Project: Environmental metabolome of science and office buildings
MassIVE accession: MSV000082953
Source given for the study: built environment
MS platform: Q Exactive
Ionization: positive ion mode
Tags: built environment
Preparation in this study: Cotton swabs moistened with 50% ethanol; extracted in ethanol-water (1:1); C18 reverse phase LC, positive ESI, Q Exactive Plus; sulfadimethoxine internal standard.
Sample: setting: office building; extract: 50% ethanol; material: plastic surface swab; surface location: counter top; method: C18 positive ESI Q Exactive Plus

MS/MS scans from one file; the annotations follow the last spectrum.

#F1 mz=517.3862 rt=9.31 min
57.0695/1;81.0692/2;95.0849/1;145.1002/1;151.0749/1
163.1108/2;233.1140/3;234.1186/2;235.1305/6 <C12H20NaO3+>;261.1459/100 <C14H22NaO3+>
262.1494/8;517.3883/90 <C30H54NaO5+ precursor>
#F2 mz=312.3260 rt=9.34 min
57.0701/8 <C4H9+>;69.0700/3 <C5H9+>;70.0071/2;71.0856/4 <C5H11+>;73.0285/6
81.0699/3 <C6H9+>;83.0855/3 <C6H11+>;85.1013/3 <C6H13+>;88.0758/4 <C4H10NO+>;89.0595/2
91.0542/6;95.0856/4 <C7H11+>;97.1012/2 <C7H13+>;102.0915/3 <C5H12NO+>;109.1012/3 <C8H13+>
121.1012/1 <C9H13+>;133.0858/3;149.0233/3;230.1402/1;239.1480/4
276.2763/1;312.3265/100 <C20H42NO+ precursor>
#F3 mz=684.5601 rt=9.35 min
57.0701/33 <C4H9+>;59.0494/12 <C3H7O+>;69.0698/7 <C5H9+>;71.0855/30 <C5H11+>;73.0648/8 <C4H9O+>
81.0699/9 <C6H9+>;83.0855/13 <C6H11+>;85.1011/23 <C6H13+>;87.0439/7 <C4H7O2+>;89.0596/100
95.0854/13 <C7H11+>;97.1011/15 <C7H13+>;117.0909/11 <C6H13O2+>;125.0960/12 <C8H13O+>;130.0864/9
133.0858/57;177.1122/22;189.1117/9 <C9H17O4+>;227.1275/21 <C12H19O4+>;341.3419/7 <C22H45O2+>
479.3708/7;667.5461/8
#F4 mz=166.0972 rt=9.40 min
59.0606/5 <C2H7N2+>;83.0603/13 <C4H7N2+>;84.0444/5 <C4H6NO+>;85.0647/2;102.9562/1
107.0602/5 <C6H7N2+>;107.0853/2;109.0757/2;116.9716/2;122.0715/2
124.0868/100 <C6H10N3+>;125.0710/8 <C6H9N2O+>;125.0821/29;125.0904/7;125.9721/4
126.0661/3;142.9668/6;148.0867/10 <C8H10N3+>;149.0707/3;149.0820/3
150.1023/1;166.0972/42 <C8H12N3O+ precursor>
#F5 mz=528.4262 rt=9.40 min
57.0701/6 <C4H9+>;71.0855/6 <C5H11+>;81.0699/48 <C6H9+>;95.0854/5 <C7H11+>;99.0440/7 <C5H7O2+>
101.0597/16 <C5H9O2+>;109.1011/5 <C8H13+>;121.1010/5 <C9H13+>;129.0546/12 <C6H9O3+>;145.1011/4 <C11H13+>
149.0959/19 <C10H13O+>;163.1117/16 <C11H15O+>;167.1065/41 <C10H15O2+>;181.1222/6 <C11H17O2+>;191.1065/30 <C12H15O2+>
197.1173/5 <C11H17O3+>;209.1171/100 <C12H17O3+>;210.1199/5;227.1275/19 <C12H19O4+>;493.3886/36 <C30H53O5+>
494.3916/6;511.3977/6 <C30H55O6+>
#F6 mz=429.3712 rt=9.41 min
57.0702/4 <C4H9+>;69.0699/6 <C5H9+>;71.0856/5 <C5H11+>;81.0699/13 <C6H9+>;83.0854/4 <C6H11+>
85.1011/4 <C6H13+>;95.0855/11 <C7H11+>;97.1012/4 <C7H13+>;107.0855/4 <C8H11+>;109.1011/5 <C8H13+>
121.1011/3 <C9H13+>;123.1167/4 <C9H15+>;133.1011/3 <C10H13+>;135.1167/4 <C10H15+>;145.1011/3 <C11H13+>
147.1168/3 <C11H15+>;157.1010/4 <C12H13+>;159.1167/5 <C12H15+>;175.1116/8 <C12H15O+>;393.3514/6 <C29H45+>
411.3618/12 <C29H47O+>;429.3722/100 <C29H49O2+ precursor>
#F7 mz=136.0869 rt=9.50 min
54.0341/3 <C3H4N+>;68.0495/9 <C4H6N+>;69.0448/1 <C3H5N2+>;81.0700/2 <C6H9+>;91.0541/8
93.0445/3 <C5H5N2+>;94.0649/1 <C6H8N+>;95.0604/18 <C5H7N2+>;95.0854/3;96.0555/9 <C4H6N3+>
96.0683/10;107.0727/1;108.0806/2;109.0761/23 <C6H9N2+>;110.0711/4 <C5H8N3+>
119.0603/6 <C7H7N2+>;136.0867/100 <C7H10N3+ precursor>
#F8 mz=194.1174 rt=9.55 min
58.0654/11 <C3H8N+>;67.0543/6 <C5H7+>;81.0699/7 <C6H9+>;89.0597/20;93.0699/6 <C7H9+>
95.0856/7 <C7H11+>;107.0852/6 <C8H11+>;110.0712/6;111.0917/6;125.0596/5 <C7H9O2+>
133.0859/7;133.1011/7 <C10H13+>;135.0441/31 <C8H7O2+>;136.0868/11;149.0598/6 <C9H9O2+>
151.0975/8;152.0816/10;153.0550/8;153.0768/8;153.1133/8
175.1481/8;194.1174/100 <C11H16NO2+ precursor>
#F9 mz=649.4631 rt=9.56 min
57.0338/4 <C3H5O+>;57.0701/5 <C4H9+>;59.0494/5 <C3H7O+>;67.0544/4 <C5H7+>;71.0855/5 <C5H11+>
81.0699/4 <C6H9+>;83.0856/3 <C6H11+>;85.1010/3 <C6H13+>;95.0854/5 <C7H11+>;97.1011/4 <C7H13+>
107.0853/2 <C8H11+>;109.1010/6 <C8H13+>;125.0958/3 <C8H13O+>;183.1380/6 <C11H19O2+>;195.0996/4 <C9H16NaO3+>
251.2380/3;353.2687/5 <C21H37O4+>;393.2238/12 <C20H34NaO6+>;477.3557/8;489.3541/7 <C28H50NaO5+>
631.4902/3;649.4639/100 <C36H66NaO8+ precursor>
#F10 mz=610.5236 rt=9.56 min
57.0338/10 <C3H5O+>;57.0702/77 <C4H9+>;59.0494/65 <C3H7O+>;67.0544/11 <C5H7+>;69.0698/11 <C5H9+>
71.0855/85 <C5H11+>;81.0697/13 <C6H9+>;83.0855/13 <C6H11+>;85.1011/64 <C6H13+>;89.0597/17
95.0855/14 <C7H11+>;97.1011/14 <C7H13+>;109.1011/23 <C8H13+>;117.0908/25 <C6H13O2+>;173.1173/9 <C9H17O3+>
227.2366/11 <C15H31O+>;255.2307/19 <C16H31O2+>;283.2630/100 <C18H35O2+>;284.2649/11;285.2793/17 <C18H37O2+>
311.2940/20 <C20H39O2+>;468.3753/13
#F11 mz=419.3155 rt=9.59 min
57.0701/42 <C4H9+>;71.0855/100 <C5H11+>;72.0889/3;85.1011/58 <C6H13+>;86.1045/2
89.0597/4;95.0856/1;127.1481/5 <C9H19+>;149.0232/70 <C8H5O3+>;150.0266/3
167.0341/4 <C8H7O4+>;171.1381/3;190.0499/3
#F12 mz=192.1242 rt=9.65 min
81.0697/16 <C6H9+>;95.0854/24;108.0555/17 <C5H6N3+>;109.0760/30 <C6H9N2+>;110.0714/39 <C5H8N3+>
111.0791/46;119.0492/17;122.0712/16 <C6H8N3+>;124.0866/21 <C6H10N3+>;133.0647/16
133.1009/26;134.0709/18 <C7H8N3+>;149.0820/51 <C7H9N4+>;150.0661/25;150.1025/40 <C8H12N3+>
151.0978/100 <C7H11N4+>;152.0817/30;161.0592/16;173.1323/17;175.0978/26 <C9H11N4+>
175.1482/30;192.1255/85 <C9H14N5+ precursor>
#F13 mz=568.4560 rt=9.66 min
57.0702/11 <C4H9+>;59.0494/45 <C3H7O+>;81.0699/16 <C6H9+>;101.0596/11 <C5H9O2+>;107.0855/11 <C8H11+>
109.1011/15 <C8H13+>;111.0804/12 <C7H11O+>;125.0596/12 <C7H9O2+>;125.0961/15 <C8H13O+>;133.1011/20 <C10H13+>
149.0958/17 <C10H13O+>;151.1118/19 <C10H15O+>;153.0909/38 <C9H13O2+>;165.0908/22 <C10H13O2+>;167.1065/51 <C10H15O2+>
183.1015/100 <C10H15O3+>;195.1015/83 <C11H15O3+>;209.1172/17 <C12H17O3+>;213.1118/35 <C11H17O4+>;259.1695/15 <C17H23O2+>
277.1797/52 <C17H25O3+>;295.1900/74 <C17H27O4+>
#F14 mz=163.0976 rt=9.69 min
54.0335/23 <C3H4N+>;81.0447/31 <C4H5N2+>;82.0525/34;95.0603/6 <C5H7N2+>;98.0714/3 <C4H8N3+>
105.0334/44;106.0367/2;107.0852/2;120.0555/3;121.0639/6
121.0759/3;121.1010/2;122.0712/70 <C6H8N3+>;123.0554/3;123.0791/44 <C6H9N3+•>
124.0824/2;131.0488/2;135.1046/2;136.0868/14 <C7H10N3+>;140.0817/22
146.0715/2;163.0975/100 <C8H11N4+ precursor>
#F15 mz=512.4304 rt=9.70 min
55.0545/13 <C4H7+>;59.0495/5 <C3H7O+>;81.0698/9 <C6H9+>;83.0491/7 <C5H7O+>;83.0854/9 <C6H11+>
85.0647/26 <C5H9O+>;95.0855/7 <C7H11+>;99.0440/83 <C5H7O2+>;101.0596/36 <C5H9O2+>;105.0698/10 <C8H9+>
113.0596/34 <C6H9O2+>;119.0855/6 <C9H11+>;129.0545/16 <C6H9O3+>;133.1010/39 <C10H13+>;147.1166/15 <C11H15+>
151.1116/11 <C10H15O+>;157.1009/10 <C12H13+>;165.1272/8 <C11H17O+>;175.1116/50 <C12H15O+>;193.1222/78 <C12H17O2+>
211.1327/100 <C12H19O3+>;212.1361/7
#F16 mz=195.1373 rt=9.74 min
81.0699/29 <C6H9+>;85.0648/26 <C5H9O+>;89.0596/100;93.0699/18 <C7H9+>;95.0857/14 <C7H11+>
97.0647/14 <C6H9O+>;101.0597/21 <C5H9O2+>;107.0855/18 <C8H11+>;110.0714/16;111.0915/19
112.0870/21;133.0859/29;135.0441/29;135.1168/17 <C10H15+>;136.0869/32
149.0822/13;151.0984/15;151.1115/15 <C10H15O+>;153.0771/13;153.1133/20
159.1166/23 <C12H15+>;195.1388/17 <C12H19O2+ precursor>
#F17 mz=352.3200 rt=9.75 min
55.0546/9 <C4H7+>;57.0702/20 <C4H9+>;67.0544/34 <C5H7+>;69.0699/20 <C5H9+>;71.0854/14 <C5H11+>
81.0698/72 <C6H9+>;83.0855/25 <C6H11+>;93.0700/12 <C7H9+>;95.0854/74 <C7H11+>;97.1014/16 <C7H13+>
101.0598/11 <C5H9O2+>;109.1012/40 <C8H13+>;121.1010/12 <C9H13+>;123.1168/30 <C9H15+>;135.1171/12 <C10H15+>
137.1323/17 <C10H17+>;141.1274/11 <C9H17O+>;312.3255/87;317.2833/17 <C22H37O+>;335.2940/100 <C22H39O2+>
336.2980/14;352.3234/28 <C22H42NO2+ precursor>
#F18 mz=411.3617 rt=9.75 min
57.0701/4 <C4H9+>;69.0698/3 <C5H9+>;71.0855/4 <C5H11+>;81.0698/17 <C6H9+>;83.0854/3 <C6H11+>
85.1010/2 <C6H13+>;93.0699/2 <C7H9+>;95.0855/7 <C7H11+>;97.1009/2 <C7H13+>;107.0490/4 <C7H7O+>
107.0856/2 <C8H11+>;109.1012/5 <C8H13+>;121.1012/2 <C9H13+>;123.1165/2 <C9H15+>;135.1164/3 <C10H15+>
145.1011/2 <C11H13+>;149.1326/3 <C11H17+>;157.1009/5 <C12H13+>;159.1165/3 <C12H15+>;163.1477/2 <C12H19+>
393.3535/4;411.3614/100 <C29H47O+ precursor>
#F19 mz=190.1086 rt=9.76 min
67.0291/13 <C3H3N2+>;80.0493/8 <C5H6N+>;107.0603/22 <C6H7N2+>;108.0556/17 <C5H6N3+>;108.9043/8
110.0711/5 <C5H8N3+>;121.9659/14;122.0711/13 <C6H8N3+>;124.0869/5 <C6H10N3+>;144.9821/8
148.0867/58 <C8H10N3+>;149.0233/32;149.0818/100 <C7H9N4+>;149.9306/5;150.0670/10
150.0891/9;150.1024/5 <C8H12N3+>;163.0976/5 <C8H11N4+>;172.0867/7;173.0820/12 <C9H9N4+>
173.1322/5;190.1089/76 <C9H12N5+ precursor>
#F20 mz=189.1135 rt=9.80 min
66.0340/5 <C4H4N+>;67.0292/11 <C3H3N2+>;80.0496/4 <C5H6N+>;81.0447/4 <C4H5N2+>;88.0215/4
106.9045/9;107.0603/35 <C6H7N2+>;108.0556/10 <C5H6N3+>;108.0686/5;120.0554/4 <C6H6N3+>
121.9659/8;122.0713/7 <C6H8N3+>;144.9810/8;147.0664/10 <C7H7N4+>;147.0792/5
148.0867/91 <C8H10N3+>;149.0233/25;149.0819/56 <C7H9N4+>;150.0900/6;172.0866/8 <C10H10N3+>
173.0821/7 <C9H9N4+>;189.1134/100 <C10H13N4+ precursor>

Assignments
F1 (517.3862): Likely formula C30H54O5 ([M+Na]+, ion C30H54NaO5+).
F2 (312.3260): Composition C20H42NO+; not identified further. Possibly formed in the source. (p = 0.99)
F3 (684.5601): Composition C36H78NO10+; not identified further. Class: Organooxygen compounds. (p = 0.99)
F4 (166.0972): Likely formula C8H11N3O ([M+H]+, ion C8H12N3O+).
Ranked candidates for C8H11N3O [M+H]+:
  N-(2,5-dimethylpyrimidin-4-yl)acetamide, CC(=O)Nc1nc(C)ncc1C (in silico) 0.09
  CC(=O)Nc1cnc(C)nc1C (in silico) 0.04
  CC(=O)Nc1nc(C)cnc1C (in silico) 0.04
  none of these 0.83
F5 (528.4262): Likely formula C30H54O6 ([M+NH4]+, ion C30H58NO6+).
F6 (429.3712): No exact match. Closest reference: cholestan-6-oxo-3,5-diol (LMST01010126), CC(C)CCCC(C)C1CCC2C3CC(=O)C4(O)CC(O)CCC4(C)C3CCC12C ([M+H-H2O]+ 401.3414), shifted by +28.0313 (+C2H4). That gives C29H49O2+. The scaffold is a hypothesis.
F7 (136.0869): Composition C7H10N3+; not identified further.
F8 (194.1174): Likely formula C11H15NO2 ([M+H]+, ion C11H16NO2+). (p = 0.92).
Ranked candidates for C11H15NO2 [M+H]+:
  3,4-Methylenedioxy-N-methylamphetamine (MDMA), CNC(C)Cc1ccc2c(c1)OCO2 0.07
  1,3-Benzodioxolylbutanamine, CCC(N)Cc1ccc2c(c1)OCO2 0.05
  CCC(N)Cc1ccc2cc1OCO2 0.04
  none of these 0.84
F9 (649.4631): Likely formula C36H66O8 ([M+Na]+, ion C36H66NaO8+).
F10 (610.5236): Likely formula C33H68O8 ([M+NH4]+, ion C33H72NO8+). Class: Organooxygen compounds.
Ranked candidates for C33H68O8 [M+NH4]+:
  CCCCCCCCCCCCOCC(C)OCC(C)OCC(C)OCC(C)OCC(C)OCC(C)OCC(C)O (in silico) 0.13
  CCCCCCCCCCCCOC(C)COC(C)COC(C)COC(C)COC(C)COC(C)COC(C)CO (in silico) 0.04
  none of these 0.83
F11 (419.3155): Composition C26H43O4+; not identified further. Class: Benzene and substituted derivatives.
F12 (192.1242): Composition C9H14N5+; not identified further. (p = 0.99)
F13 (568.4560): Likely formula C33H58O6 ([M+NH4]+, ion C33H62NO6+). (p = 0.95)
F14 (163.0976): Composition C8H11N4+; not identified further.
F15 (512.4304): Best ion formula, uncertain: C30H58NO5+.
F16 (195.1373): Composition C12H19O2+; not identified further.
Ranked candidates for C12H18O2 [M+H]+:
  C=C(C)C1CC=C(C)C(OC(C)=O)C1 0.10
  none of these 0.90
F17 (352.3200): Composition C22H42NO2+; not identified further.
F18 (411.3617): Likely formula C29H46O ([M+H]+, ion C29H47O+). Class: Steroids and steroid derivatives.
Ranked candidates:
  Stigmasta-3,5-dien-7-one, CCC(CCC(C)C1CCC2C3C(=O)C=C4C=CCCC4(C)C3CCC12C)C(C)C as [M+H]+ 0.32
  CCC(CCC(C)C1CCC2C3C(=O)C=C4CC(O)CCC4(C)C3CCC12C)C(C)C as [M+H-H2O]+ 0.06
  Stigmasta-4,6-dien-3-one, CCC(CCC(C)C1CCC2C3C=CC4=CC(=O)CCC4(C)C3CCC12C)C(C)C as [M+H]+ 0.04
  none of these 0.58
F19 (190.1086): Composition C9H12N5+; not identified further.
F20 (189.1135): Composition C10H13N4+; not identified further. (p = 0.94)
